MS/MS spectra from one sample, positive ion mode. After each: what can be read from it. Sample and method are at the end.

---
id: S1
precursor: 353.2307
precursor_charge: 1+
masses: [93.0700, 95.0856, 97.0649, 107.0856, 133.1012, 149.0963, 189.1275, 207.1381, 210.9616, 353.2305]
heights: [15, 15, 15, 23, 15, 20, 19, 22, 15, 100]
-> Composition C20H33O5+; not identified further. RT = 8.4 min.
Fragment ions: 93.0700 = C7H9+; 95.0856 = C7H11+; 97.0649 = C6H9O+; 107.0856 = C8H11+; 133.1012 = C10H13+; 149.0963 = C10H13O+; 189.1275 = C13H17O+; 207.1381 = C13H19O2+; 353.2305 = C20H33O5+ (precursor)

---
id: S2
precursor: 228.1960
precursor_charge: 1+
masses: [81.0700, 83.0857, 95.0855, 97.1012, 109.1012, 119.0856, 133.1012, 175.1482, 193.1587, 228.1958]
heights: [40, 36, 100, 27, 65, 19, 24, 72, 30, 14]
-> Composition C13H26NO2+; not identified further. Class: Fatty Acyls. RT = 8.3 min.
Fragment ions: 81.0700 = C6H9+; 83.0857 = C6H11+; 95.0855 = C7H11+; 97.1012 = C7H13+; 109.1012 = C8H13+; 119.0856 = C9H11+; 133.1012 = C10H13+ (loss of C3H13NO2); 175.1482 = C13H19+ (loss of 2 H2O + NH3); 193.1587 = C13H21O+ (loss of H2O + NH3); 228.1958 = C13H26NO2+ (precursor)

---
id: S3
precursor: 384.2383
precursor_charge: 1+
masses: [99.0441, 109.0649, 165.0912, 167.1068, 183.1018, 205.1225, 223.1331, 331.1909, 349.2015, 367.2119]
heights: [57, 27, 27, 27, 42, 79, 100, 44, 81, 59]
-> Composition C20H34NO6+; not identified further. RT = 8.3 min.
Fragment ions: 99.0441 = C5H7O2+; 109.0649 = C7H9O+; 165.0912 = C10H13O2+; 167.1068 = C10H15O2+; 183.1018 = C10H15O3+; 205.1225 = C13H17O2+; 223.1331 = C13H19O3+; 331.1909 = C20H27O4+ (loss of 2 H2O + NH3); 349.2015 = C20H29O5+ (loss of H2O + NH3); 367.2119 = C20H31O6+ (loss of NH3)

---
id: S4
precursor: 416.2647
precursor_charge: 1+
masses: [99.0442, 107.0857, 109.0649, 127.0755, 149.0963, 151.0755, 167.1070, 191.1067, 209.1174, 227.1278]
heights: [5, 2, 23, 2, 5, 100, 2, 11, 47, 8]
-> Composition C21H38NO7+; not identified further. RT = 8.4 min.
Fragment ions: 99.0442 = C5H7O2+; 109.0649 = C7H9O+; 149.0963 = C10H13O+; 151.0755 = C9H11O2+; 191.1067 = C12H15O2+; 209.1174 = C12H17O3+; 227.1278 = C12H19O4+

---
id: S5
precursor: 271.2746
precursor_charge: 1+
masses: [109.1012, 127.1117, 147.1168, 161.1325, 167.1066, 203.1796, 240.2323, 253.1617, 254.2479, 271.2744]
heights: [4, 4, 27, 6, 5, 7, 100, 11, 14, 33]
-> Ion C16H35N2O+, likely [M+H]+ of C16H34N2O; structure open. RT = 8.4 min.
Candidates for C16H34N2O [M+H]+, with the chance of each: N-[3-(methylamino)propyl]dodecanamide, CCCCCCCCCCCC(=O)NCCCNC (10%); N-(3-aminopropyl)-N-methyldodecanamide, CCCCCCCCCCCC(=O)N(C)CCCN (4%); something else (86%)
Fragment ions: 109.1012 = C8H13+; 127.1117 = C8H15O+; 147.1168 = C11H15+; 240.2323 = C15H30NO+ (loss of CH5N); 254.2479 = C16H32NO+ (loss of NH3); 271.2744 = C16H35N2O+ (precursor)

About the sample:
Source given for the study: environmental samples
Mass spectrometer: Q Exactive
Study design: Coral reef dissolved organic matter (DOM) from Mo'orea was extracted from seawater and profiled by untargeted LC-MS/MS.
Material: seawater DOM (PPL extract)
Setting: coral reef, Mo'orea
Method: Q Exactive LC-MS/MS, PPL extract
Title: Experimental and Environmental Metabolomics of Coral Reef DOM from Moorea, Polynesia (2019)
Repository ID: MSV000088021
